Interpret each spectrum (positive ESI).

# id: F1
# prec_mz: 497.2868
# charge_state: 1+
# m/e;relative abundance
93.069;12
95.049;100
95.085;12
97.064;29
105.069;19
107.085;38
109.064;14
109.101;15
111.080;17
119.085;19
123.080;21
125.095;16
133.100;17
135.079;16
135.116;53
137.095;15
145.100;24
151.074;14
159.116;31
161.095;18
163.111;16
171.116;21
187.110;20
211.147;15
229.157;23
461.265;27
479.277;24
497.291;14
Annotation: Composition C30H41O6+; not identified further. Elutes at 2.8 min.
Annotated peaks: 93.069 = C7H9+ | 95.049 = C6H7O+ | 95.085 = C7H11+ | 97.064 = C6H9O+ | 105.069 = C8H9+ | 107.085 = C8H11+ | 109.064 = C7H9O+ | 109.101 = C8H13+ | 111.080 = C7H11O+ | 119.085 = C9H11+ | 123.080 = C8H11O+ | 125.095 = C8H13O+ | 133.100 = C10H13+ | 135.079 = C9H11O+ | 135.116 = C10H15+ | 137.095 = C9H13O+ | 145.100 = C11H13+ | 151.074 = C9H11O2+ | 159.116 = C12H15+ | 161.095 = C11H13O+ | 163.111 = C11H15O+ | 171.116 = C13H15+ | 187.110 = C13H15O+ | 211.147 = C16H19+ | 229.157 = C16H21O+ | 461.265 = C30H37O4+ (loss of 2 H2O) | 479.277 = C30H39O5+ (loss of H2O) | 497.291 = precursor

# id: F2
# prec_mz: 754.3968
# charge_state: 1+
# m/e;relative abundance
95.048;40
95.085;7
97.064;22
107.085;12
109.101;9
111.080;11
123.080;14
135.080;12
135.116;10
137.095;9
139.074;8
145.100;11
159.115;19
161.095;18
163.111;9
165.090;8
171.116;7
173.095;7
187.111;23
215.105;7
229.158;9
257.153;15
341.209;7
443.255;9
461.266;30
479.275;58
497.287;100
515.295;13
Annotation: Ion formula probably C38H60NO14+. Elutes at 2.8 min.
Annotated peaks: 95.048 = C6H7O+ | 95.085 = C7H11+ | 97.064 = C6H9O+ | 107.085 = C8H11+ | 109.101 = C8H13+ | 111.080 = C7H11O+ | 123.080 = C8H11O+ | 135.080 = C9H11O+ | 135.116 = C10H15+ | 137.095 = C9H13O+ | 139.074 = C8H11O2+ | 145.100 = C11H13+ | 159.115 = C12H15+ | 161.095 = C11H13O+ | 163.111 = C11H15O+ | 165.090 = C10H13O2+ | 171.116 = C13H15+ | 173.095 = C12H13O+ | 187.111 = C13H15O+ | 215.105 = C14H15O2+ | 229.158 = C16H21O+ | 257.153 = C17H21O2+ | 341.209 = C22H29O3+ | 497.287 = C30H41O6+ | 515.295 = C30H43O7+

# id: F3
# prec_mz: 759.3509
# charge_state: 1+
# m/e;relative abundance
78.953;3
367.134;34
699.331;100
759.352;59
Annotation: Composition C38H56NaO14+; not identified further. Elutes at 2.8 min.
Candidates for C38H56O14 [M+Na]+, with the chance of each: CC(=O)OC(C)(C)C=CC(=O)C(C)(O)C1C(O)CC2(C)C3CC=C4C(CC(OC5OC(CO)C(O)C(O)C5O)C(=O)C4(C)C)C3(CO)C(=O)CC12C 23% | other 77%
Annotated peaks: 367.134 = C16H24NaO8+ | 699.331 = C36H52NaO12+ (loss of C2H4O2) | 759.352 = precursor

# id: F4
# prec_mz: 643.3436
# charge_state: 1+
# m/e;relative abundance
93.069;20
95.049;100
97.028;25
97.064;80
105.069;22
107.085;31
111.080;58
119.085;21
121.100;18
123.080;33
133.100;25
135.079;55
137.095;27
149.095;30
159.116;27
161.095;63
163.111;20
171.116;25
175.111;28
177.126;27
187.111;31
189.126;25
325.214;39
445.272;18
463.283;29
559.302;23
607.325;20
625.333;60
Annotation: Composition C36H51O10+; not identified further. Elutes at 2.9 min.
Annotated peaks: 93.069 = C7H9+ | 95.049 = C6H7O+ | 97.028 = C5H5O2+ | 97.064 = C6H9O+ | 105.069 = C8H9+ | 107.085 = C8H11+ | 111.080 = C7H11O+ | 119.085 = C9H11+ | 121.100 = C9H13+ | 123.080 = C8H11O+ | 133.100 = C10H13+ | 135.079 = C9H11O+ | 137.095 = C9H13O+ | 149.095 = C10H13O+ | 159.116 = C12H15+ | 161.095 = C11H13O+ | 163.111 = C11H15O+ | 171.116 = C13H15+ | 175.111 = C12H15O+ | 177.126 = C12H17O+ | 187.111 = C13H15O+ | 189.126 = C13H17O+ | 325.214 = C22H29O2+ | 445.272 = C30H37O3+ | 463.283 = C30H39O4+ | 559.302 = C35H43O6+ (loss of CH8O4) | 607.325 = C36H47O8+ (loss of 2 H2O) | 625.333 = C36H49O9+ (loss of H2O)

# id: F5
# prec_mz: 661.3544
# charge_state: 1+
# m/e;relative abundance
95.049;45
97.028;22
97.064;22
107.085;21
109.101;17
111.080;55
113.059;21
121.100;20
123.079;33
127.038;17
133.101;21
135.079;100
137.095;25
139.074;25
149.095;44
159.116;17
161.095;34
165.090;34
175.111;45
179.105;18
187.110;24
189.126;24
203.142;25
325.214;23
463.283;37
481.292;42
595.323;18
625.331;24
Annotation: Composition C36H53O11+; not identified further. Likely class: Steroids and steroid derivatives. Elutes at 2.9 min.
Annotated peaks: 95.049 = C6H7O+ | 97.028 = C5H5O2+ | 97.064 = C6H9O+ | 107.085 = C8H11+ | 109.101 = C8H13+ | 111.080 = C7H11O+ | 113.059 = C6H9O2+ | 121.100 = C9H13+ | 123.079 = C8H11O+ | 127.038 = C6H7O3+ | 133.101 = C10H13+ | 135.079 = C9H11O+ | 137.095 = C9H13O+ | 139.074 = C8H11O2+ | 149.095 = C10H13O+ | 159.116 = C12H15+ | 161.095 = C11H13O+ | 165.090 = C10H13O2+ | 175.111 = C12H15O+ | 179.105 = C11H15O2+ | 187.110 = C13H15O+ | 189.126 = C13H17O+ | 203.142 = C14H19O+ | 325.214 = C22H29O2+ | 463.283 = C30H39O4+ | 481.292 = C30H41O5+ | 595.323 = C35H47O8+ (loss of CH6O3) | 625.331 = C36H49O9+ (loss of 2 H2O)

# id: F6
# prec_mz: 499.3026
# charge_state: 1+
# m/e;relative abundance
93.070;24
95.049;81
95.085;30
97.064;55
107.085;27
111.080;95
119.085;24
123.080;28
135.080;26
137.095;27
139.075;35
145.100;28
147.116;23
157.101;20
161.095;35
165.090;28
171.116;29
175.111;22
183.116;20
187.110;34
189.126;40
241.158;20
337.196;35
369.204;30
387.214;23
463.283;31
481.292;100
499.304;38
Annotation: Composition C30H43O6+; not identified further. Elutes at 2.9 min.
Annotated peaks: 93.070 = C7H9+ | 95.049 = C6H7O+ | 95.085 = C7H11+ | 97.064 = C6H9O+ | 107.085 = C8H11+ | 111.080 = C7H11O+ | 119.085 = C9H11+ | 123.080 = C8H11O+ | 135.080 = C9H11O+ | 137.095 = C9H13O+ | 139.075 = C8H11O2+ | 145.100 = C11H13+ | 147.116 = C11H15+ | 157.101 = C12H13+ | 161.095 = C11H13O+ | 165.090 = C10H13O2+ | 171.116 = C13H15+ | 175.111 = C12H15O+ | 183.116 = C14H15+ | 187.110 = C13H15O+ | 189.126 = C13H17O+ | 369.204 = C23H29O4+ | 387.214 = C23H31O5+ | 463.283 = C30H39O4+ (loss of 2 H2O) | 481.292 = C30H41O5+ (loss of H2O) | 499.304 = precursor

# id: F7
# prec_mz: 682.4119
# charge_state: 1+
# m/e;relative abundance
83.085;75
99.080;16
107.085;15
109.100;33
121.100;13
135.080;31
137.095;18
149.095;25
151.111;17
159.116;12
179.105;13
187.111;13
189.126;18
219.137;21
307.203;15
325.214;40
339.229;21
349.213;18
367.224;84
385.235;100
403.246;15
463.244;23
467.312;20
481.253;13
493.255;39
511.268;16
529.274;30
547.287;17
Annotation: C36H60NO11+; most likely C36H56O11 as [M+NH4]+. No structure assigned. Likely class: Steroids and steroid derivatives. Elutes at 2.9 min.
Annotated peaks: 83.085 = C6H11+ | 99.080 = C6H11O+ | 107.085 = C8H11+ | 109.100 = C8H13+ | 121.100 = C9H13+ | 135.080 = C9H11O+ | 137.095 = C9H13O+ | 149.095 = C10H13O+ | 151.111 = C10H15O+ | 159.116 = C12H15+ | 179.105 = C11H15O2+ | 187.111 = C13H15O+ | 189.126 = C13H17O+ | 219.137 = C14H19O2+ | 307.203 = C22H27O+ | 325.214 = C22H29O2+ | 339.229 = C23H31O2+ | 349.213 = C24H29O2+ | 367.224 = C24H31O3+ | 385.235 = C24H33O4+ | 403.246 = C24H35O5+

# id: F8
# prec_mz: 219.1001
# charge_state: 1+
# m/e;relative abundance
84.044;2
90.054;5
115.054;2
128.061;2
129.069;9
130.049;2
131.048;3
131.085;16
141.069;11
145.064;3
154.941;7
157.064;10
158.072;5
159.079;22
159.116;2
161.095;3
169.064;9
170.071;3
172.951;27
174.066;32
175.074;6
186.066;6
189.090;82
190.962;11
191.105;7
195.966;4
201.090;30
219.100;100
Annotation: Composition C13H15O3+; not identified further. Elutes at 2.9 min.
Annotated peaks: 129.069 = C10H9+ (loss of C3H6O3) | 131.085 = C10H11+ (loss of C3H4O3) | 141.069 = C11H9+ (loss of C2H6O3) | 157.064 = C11H9O+ (loss of C2H6O2) | 159.079 = C11H11O+ (loss of C2H4O2) | 169.064 = C12H9O+ (loss of CH6O2) | 174.066 = C11H10O2+• | 175.074 = C11H11O2+ (loss of C2H4O) | 189.090 = C12H13O2+ (loss of CH2O) | 191.105 = C12H15O2+ (loss of CO) | 201.090 = C13H13O2+ (loss of H2O) | 219.100 = precursor

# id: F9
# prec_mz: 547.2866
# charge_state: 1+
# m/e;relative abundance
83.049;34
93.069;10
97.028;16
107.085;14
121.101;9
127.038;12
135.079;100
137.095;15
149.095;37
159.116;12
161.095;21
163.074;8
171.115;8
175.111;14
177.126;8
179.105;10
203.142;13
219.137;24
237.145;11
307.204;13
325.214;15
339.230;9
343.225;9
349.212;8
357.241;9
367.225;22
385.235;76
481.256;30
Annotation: Composition C30H43O9+; not identified further. Elutes at 2.9 min.
Annotated peaks: 83.049 = C5H7O+ | 93.069 = C7H9+ | 97.028 = C5H5O2+ | 107.085 = C8H11+ | 121.101 = C9H13+ | 127.038 = C6H7O3+ | 135.079 = C9H11O+ | 137.095 = C9H13O+ | 149.095 = C10H13O+ | 159.116 = C12H15+ | 161.095 = C11H13O+ | 163.074 = C10H11O2+ | 171.115 = C13H15+ | 175.111 = C12H15O+ | 177.126 = C12H17O+ | 179.105 = C11H15O2+ | 203.142 = C14H19O+ | 219.137 = C14H19O2+ | 307.204 = C22H27O+ | 325.214 = C22H29O2+ | 339.230 = C23H31O2+ | 343.225 = C22H31O3+ | 357.241 = C23H33O3+ | 367.225 = C24H31O3+ | 385.235 = C24H33O4+ | 481.256 = C29H37O6+ (loss of CH6O3)

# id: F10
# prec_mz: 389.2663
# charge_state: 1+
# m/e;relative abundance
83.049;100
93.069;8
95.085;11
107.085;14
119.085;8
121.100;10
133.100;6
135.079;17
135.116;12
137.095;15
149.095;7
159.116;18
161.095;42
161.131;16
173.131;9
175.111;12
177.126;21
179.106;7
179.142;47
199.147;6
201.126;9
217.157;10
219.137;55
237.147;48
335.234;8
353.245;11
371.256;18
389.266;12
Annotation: Composition C24H37O4+; not identified further. Elutes at 3.0 min.
Annotated peaks: 83.049 = C5H7O+ | 93.069 = C7H9+ | 95.085 = C7H11+ | 107.085 = C8H11+ | 119.085 = C9H11+ | 121.100 = C9H13+ | 133.100 = C10H13+ | 135.079 = C9H11O+ | 135.116 = C10H15+ | 137.095 = C9H13O+ | 149.095 = C10H13O+ | 159.116 = C12H15+ | 161.095 = C11H13O+ | 161.131 = C12H17+ | 173.131 = C13H17+ | 175.111 = C12H15O+ | 177.126 = C12H17O+ | 179.106 = C11H15O2+ | 179.142 = C12H19O+ | 199.147 = C15H19+ | 201.126 = C14H17O+ | 217.157 = C15H21O+ | 219.137 = C14H19O2+ | 237.147 = C14H21O3+ | 335.234 = C24H31O+ (loss of 3 H2O) | 353.245 = C24H33O2+ (loss of 2 H2O) | 371.256 = C24H35O3+ (loss of H2O) | 389.266 = precursor

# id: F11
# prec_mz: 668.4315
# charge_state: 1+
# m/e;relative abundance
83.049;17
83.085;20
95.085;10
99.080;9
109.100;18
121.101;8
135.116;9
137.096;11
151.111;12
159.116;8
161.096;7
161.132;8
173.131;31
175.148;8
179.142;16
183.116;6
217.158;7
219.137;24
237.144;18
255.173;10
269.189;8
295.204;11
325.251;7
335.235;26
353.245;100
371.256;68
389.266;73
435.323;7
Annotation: C36H62NO10+; most likely C36H58O10 as [M+NH4]+. No structure assigned. Elutes at 3.1 min.
Annotated peaks: 83.049 = C5H7O+ | 83.085 = C6H11+ | 95.085 = C7H11+ | 99.080 = C6H11O+ | 109.100 = C8H13+ | 121.101 = C9H13+ | 135.116 = C10H15+ | 137.096 = C9H13O+ | 151.111 = C10H15O+ | 159.116 = C12H15+ | 161.096 = C11H13O+ | 161.132 = C12H17+ | 173.131 = C13H17+ | 175.148 = C13H19+ | 179.142 = C12H19O+ | 183.116 = C14H15+ | 217.158 = C15H21O+ | 219.137 = C14H19O2+ | 255.173 = C18H23O+ | 269.189 = C19H25O+ | 295.204 = C21H27O+ | 325.251 = C23H33O+ | 335.235 = C24H31O+ | 353.245 = C24H33O2+ | 371.256 = C24H35O3+ | 389.266 = C24H37O4+

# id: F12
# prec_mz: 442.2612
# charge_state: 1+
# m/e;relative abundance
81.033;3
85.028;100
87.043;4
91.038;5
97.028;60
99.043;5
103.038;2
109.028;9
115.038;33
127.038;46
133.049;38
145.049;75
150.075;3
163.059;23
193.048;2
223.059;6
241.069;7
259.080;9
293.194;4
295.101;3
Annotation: [M+NH4]+, C19H36O10, OC1C(O)C(COC2OCC(O)C(O)C2O)OC(OCCCCCCCC)C1O, 2-octoxy-6-[[(2S,3R,4S,5R)-3,4,5-trihydroxyoxan-2-yl]oxymethyl]oxane-3,4,5-triol [level 2] Isomers are not excluded. Elutes at 3.1 min.
Annotated peaks: 85.028 = C4H5O2+ | 87.043 = C4H7O2+ | 91.038 = C3H7O3+ | 97.028 = C5H5O2+ | 99.043 = C5H7O2+ | 103.038 = C4H7O3+ | 109.028 = C6H5O2+ | 115.038 = C5H7O3+ | 127.038 = C6H7O3+ | 133.049 = C5H9O4+ | 145.049 = C6H9O4+ | 150.075 = C5H12NO4+ | 163.059 = C6H11O5+ | 193.048 = C10H9O4+ | 223.059 = C11H11O5+ | 241.069 = C11H13O6+ | 293.194 = C14H29O6+

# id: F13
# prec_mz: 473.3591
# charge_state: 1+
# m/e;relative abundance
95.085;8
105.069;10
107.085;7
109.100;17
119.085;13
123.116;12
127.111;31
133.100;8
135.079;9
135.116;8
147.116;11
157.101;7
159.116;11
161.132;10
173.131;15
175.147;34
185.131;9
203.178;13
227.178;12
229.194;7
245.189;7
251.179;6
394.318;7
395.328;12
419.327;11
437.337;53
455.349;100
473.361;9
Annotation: Composition C30H49O4+; not identified further. Elutes at 3.1 min.
Annotated peaks: 95.085 = C7H11+ | 105.069 = C8H9+ | 107.085 = C8H11+ | 109.100 = C8H13+ | 119.085 = C9H11+ | 123.116 = C9H15+ | 127.111 = C8H15O+ | 133.100 = C10H13+ | 135.079 = C9H11O+ | 135.116 = C10H15+ | 147.116 = C11H15+ | 157.101 = C12H13+ | 159.116 = C12H15+ | 161.132 = C12H17+ | 173.131 = C13H17+ | 175.147 = C13H19+ | 185.131 = C14H17+ | 203.178 = C15H23+ | 227.178 = C17H23+ | 229.194 = C17H25+ | 245.189 = C17H25O+ | 395.328 = C28H43O+ (loss of C2H6O3) | 419.327 = C30H43O+ (loss of 3 H2O) | 437.337 = C30H45O2+ (loss of 2 H2O) | 455.349 = C30H47O3+ (loss of H2O) | 473.361 = precursor

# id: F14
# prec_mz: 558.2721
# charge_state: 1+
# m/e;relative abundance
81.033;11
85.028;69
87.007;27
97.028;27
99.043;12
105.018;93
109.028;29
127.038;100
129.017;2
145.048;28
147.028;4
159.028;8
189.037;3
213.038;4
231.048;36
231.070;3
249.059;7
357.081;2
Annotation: C23H44NO14+; most likely C23H40O14 as [M+NH4]+. No structure assigned. Elutes at 3.2 min.
Annotated peaks: 81.033 = C5H5O+ | 85.028 = C4H5O2+ | 87.007 = C3H3O3+ | 97.028 = C5H5O2+ | 99.043 = C5H7O2+ | 105.018 = C3H5O4+ | 109.028 = C6H5O2+ | 127.038 = C6H7O3+ | 145.048 = C6H9O4+ | 159.028 = C6H7O5+ | 231.048 = C9H11O7+ | 249.059 = C9H13O8+

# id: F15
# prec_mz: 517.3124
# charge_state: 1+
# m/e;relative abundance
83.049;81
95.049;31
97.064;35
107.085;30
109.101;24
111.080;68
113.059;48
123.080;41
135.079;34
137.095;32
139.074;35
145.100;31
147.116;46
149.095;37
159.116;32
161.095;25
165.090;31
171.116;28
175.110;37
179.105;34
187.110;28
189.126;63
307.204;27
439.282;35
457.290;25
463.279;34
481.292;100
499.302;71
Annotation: Neutral formula C30H44O7 ([M+H]+); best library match Cucurbitacin D, SMILES CC(C)(O)C=CC(=O)C(C)(O)C1C(O)CC2(C)C3CC=C4C(CC(O)C(=O)C4(C)C)C3(C)C(=O)CC12C. The isomer 3-Epi-Isocucurbitacin D (CC(C)(O)C=CC(=O)C(C)(O)C1C(O)CC2(C)C3CC=C4C(CC(=O)C(O)C4(C)C)C3(C)C(=O)CC12C) fits about as well. Elutes at 3.2 min.
Annotated peaks: 83.049 = C5H7O+ | 95.049 = C6H7O+ | 97.064 = C6H9O+ | 107.085 = C8H11+ | 109.101 = C8H13+ | 111.080 = C7H11O+ | 113.059 = C6H9O2+ | 123.080 = C8H11O+ | 135.079 = C9H11O+ | 137.095 = C9H13O+ | 139.074 = C8H11O2+ | 145.100 = C11H13+ | 147.116 = C11H15+ | 149.095 = C10H13O+ | 159.116 = C12H15+ | 161.095 = C11H13O+ | 165.090 = C10H13O2+ | 171.116 = C13H15+ | 175.110 = C12H15O+ | 179.105 = C11H15O2+ | 187.110 = C13H15O+ | 189.126 = C13H17O+ | 307.204 = C22H27O+ | 439.282 = C28H39O4+ (loss of C2H6O3) | 457.290 = C28H41O5+ (loss of C2H4O2) | 481.292 = C30H41O5+ (loss of 2 H2O) | 499.302 = C30H43O6+ (loss of H2O)

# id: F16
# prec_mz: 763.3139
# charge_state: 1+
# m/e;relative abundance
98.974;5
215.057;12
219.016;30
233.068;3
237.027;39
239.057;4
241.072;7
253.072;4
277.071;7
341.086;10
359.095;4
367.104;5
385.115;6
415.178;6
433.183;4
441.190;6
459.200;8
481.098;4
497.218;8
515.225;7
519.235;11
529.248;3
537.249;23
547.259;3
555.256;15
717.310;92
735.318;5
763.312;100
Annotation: No annotation. Elutes at 3.2 min.

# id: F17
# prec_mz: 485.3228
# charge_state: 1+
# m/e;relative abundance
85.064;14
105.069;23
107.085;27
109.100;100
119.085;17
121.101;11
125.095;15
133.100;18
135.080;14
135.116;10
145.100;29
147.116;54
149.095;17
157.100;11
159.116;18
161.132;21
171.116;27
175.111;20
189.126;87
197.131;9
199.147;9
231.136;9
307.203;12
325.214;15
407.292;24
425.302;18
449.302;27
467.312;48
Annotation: Composition C30H45O5+; not identified further. Likely class: Steroids and steroid derivatives. Elutes at 3.2 min.
Annotated peaks: 85.064 = C5H9O+ | 105.069 = C8H9+ | 107.085 = C8H11+ | 109.100 = C8H13+ | 119.085 = C9H11+ | 121.101 = C9H13+ | 125.095 = C8H13O+ | 133.100 = C10H13+ | 135.080 = C9H11O+ | 135.116 = C10H15+ | 145.100 = C11H13+ | 147.116 = C11H15+ | 149.095 = C10H13O+ | 157.100 = C12H13+ | 159.116 = C12H15+ | 161.132 = C12H17+ | 171.116 = C13H15+ | 175.111 = C12H15O+ | 189.126 = C13H17O+ | 197.131 = C15H17+ | 199.147 = C15H19+ | 231.136 = C15H19O2+ | 307.203 = C22H27O+ | 325.214 = C22H29O2+ | 407.292 = C28H39O2+ (loss of C2H6O3) | 425.302 = C28H41O3+ (loss of C2H4O2) | 449.302 = C30H41O3+ (loss of 2 H2O) | 467.312 = C30H43O4+ (loss of H2O)

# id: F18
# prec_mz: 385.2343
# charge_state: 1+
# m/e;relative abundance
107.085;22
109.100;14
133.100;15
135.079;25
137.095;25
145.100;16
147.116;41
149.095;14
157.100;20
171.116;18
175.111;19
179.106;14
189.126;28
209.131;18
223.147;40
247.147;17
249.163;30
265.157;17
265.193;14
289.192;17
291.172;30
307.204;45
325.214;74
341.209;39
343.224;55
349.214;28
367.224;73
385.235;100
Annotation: Composition C24H33O4+; not identified further. Possibly formed in the source. Elutes at 3.2 min.
Annotated peaks: 107.085 = C8H11+ | 109.100 = C8H13+ | 133.100 = C10H13+ | 135.079 = C9H11O+ | 137.095 = C9H13O+ | 145.100 = C11H13+ | 147.116 = C11H15+ | 149.095 = C10H13O+ | 157.100 = C12H13+ | 171.116 = C13H15+ | 175.111 = C12H15O+ | 179.106 = C11H15O2+ | 189.126 = C13H17O+ | 209.131 = C16H17+ | 223.147 = C17H19+ | 249.163 = C19H21+ | 265.157 = C19H21O+ | 265.193 = C20H25+ | 289.192 = C22H25+ (loss of C2H8O4) | 291.172 = C21H23O+ (loss of C3H10O3) | 307.204 = C22H27O+ (loss of C2H6O3) | 325.214 = C22H29O2+ (loss of C2H4O2) | 341.209 = C22H29O3+ (loss of C2H4O) | 343.224 = C22H31O3+ (loss of C2H2O) | 349.214 = C24H29O2+ (loss of 2 H2O) | 367.224 = C24H31O3+ (loss of H2O) | 385.235 = precursor

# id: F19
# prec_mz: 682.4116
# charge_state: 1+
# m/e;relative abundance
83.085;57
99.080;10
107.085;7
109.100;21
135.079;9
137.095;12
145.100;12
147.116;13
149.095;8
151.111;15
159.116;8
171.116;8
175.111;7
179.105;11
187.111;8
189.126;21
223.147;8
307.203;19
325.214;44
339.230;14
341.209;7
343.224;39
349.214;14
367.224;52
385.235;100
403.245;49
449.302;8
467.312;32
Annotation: C36H60NO11+; most likely C36H56O11 as [M+NH4]+. No structure assigned. Elutes at 3.2 min.
Annotated peaks: 83.085 = C6H11+ | 99.080 = C6H11O+ | 107.085 = C8H11+ | 109.100 = C8H13+ | 135.079 = C9H11O+ | 137.095 = C9H13O+ | 145.100 = C11H13+ | 147.116 = C11H15+ | 149.095 = C10H13O+ | 151.111 = C10H15O+ | 159.116 = C12H15+ | 171.116 = C13H15+ | 175.111 = C12H15O+ | 179.105 = C11H15O2+ | 187.111 = C13H15O+ | 189.126 = C13H17O+ | 223.147 = C17H19+ | 307.203 = C22H27O+ | 325.214 = C22H29O2+ | 339.230 = C23H31O2+ | 341.209 = C22H29O3+ | 343.224 = C22H31O3+ | 349.214 = C24H29O2+ | 367.224 = C24H31O3+ | 385.235 = C24H33O4+ | 403.245 = C24H35O5+

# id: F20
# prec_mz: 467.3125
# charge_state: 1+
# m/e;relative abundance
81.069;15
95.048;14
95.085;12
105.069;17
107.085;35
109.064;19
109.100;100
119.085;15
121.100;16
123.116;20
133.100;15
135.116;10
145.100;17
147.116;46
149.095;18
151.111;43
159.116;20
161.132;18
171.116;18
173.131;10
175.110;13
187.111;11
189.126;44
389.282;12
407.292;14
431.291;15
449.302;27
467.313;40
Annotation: Composition C30H43O4+; not identified further. Possibly formed in the source. Elutes at 3.2 min.
Annotated peaks: 81.069 = C6H9+ | 95.048 = C6H7O+ | 95.085 = C7H11+ | 105.069 = C8H9+ | 107.085 = C8H11+ | 109.064 = C7H9O+ | 109.100 = C8H13+ | 119.085 = C9H11+ | 121.100 = C9H13+ | 123.116 = C9H15+ | 133.100 = C10H13+ | 135.116 = C10H15+ | 145.100 = C11H13+ | 147.116 = C11H15+ | 149.095 = C10H13O+ | 151.111 = C10H15O+ | 159.116 = C12H15+ | 161.132 = C12H17+ | 171.116 = C13H15+ | 173.131 = C13H17+ | 175.110 = C12H15O+ | 187.111 = C13H15O+ | 189.126 = C13H17O+ | 389.282 = C28H37O+ (loss of C2H6O3) | 407.292 = C28H39O2+ (loss of C2H4O2) | 431.291 = C30H39O2+ (loss of 2 H2O) | 449.302 = C30H41O3+ (loss of H2O) | 467.313 = precursor

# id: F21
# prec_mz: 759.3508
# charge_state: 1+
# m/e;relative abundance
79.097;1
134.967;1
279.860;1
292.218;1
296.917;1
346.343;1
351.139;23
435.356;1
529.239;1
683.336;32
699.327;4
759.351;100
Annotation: Composition C38H56NaO14+; not identified further. Elutes at 3.3 min.
Annotated peaks: 351.139 = C16H24NaO7+ | 435.356 = C29H48NaO+ | 759.351 = precursor

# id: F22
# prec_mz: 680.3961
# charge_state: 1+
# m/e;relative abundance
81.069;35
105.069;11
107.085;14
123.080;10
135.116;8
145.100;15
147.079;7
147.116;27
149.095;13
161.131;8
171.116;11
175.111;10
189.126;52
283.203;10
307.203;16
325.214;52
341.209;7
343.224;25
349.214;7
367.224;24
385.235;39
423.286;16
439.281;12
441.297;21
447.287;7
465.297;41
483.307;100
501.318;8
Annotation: C36H58NO11+; most likely C36H54O11 as [M+NH4]+. No structure assigned. Elutes at 3.3 min.
Annotated peaks: 81.069 = C6H9+ | 105.069 = C8H9+ | 107.085 = C8H11+ | 123.080 = C8H11O+ | 135.116 = C10H15+ | 145.100 = C11H13+ | 147.079 = C10H11O+ | 147.116 = C11H15+ | 149.095 = C10H13O+ | 161.131 = C12H17+ | 171.116 = C13H15+ | 175.111 = C12H15O+ | 189.126 = C13H17O+ | 283.203 = C20H27O+ | 307.203 = C22H27O+ | 325.214 = C22H29O2+ | 341.209 = C22H29O3+ | 343.224 = C22H31O3+ | 349.214 = C24H29O2+ | 367.224 = C24H31O3+ | 385.235 = C24H33O4+ | 423.286 = C28H39O3+ | 439.281 = C28H39O4+ | 441.297 = C28H41O4+ | 483.307 = C30H43O5+ | 501.318 = C30H45O6+

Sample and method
Organism or sample type: Cucumis melo
Instrument: Q Exactive
Treatment: fengycin
Material: seed radicle
Study: Bacterized roots 3 (missing samples)
Tags: roots, non-targeted metabolomics, roote-microbe-interaction
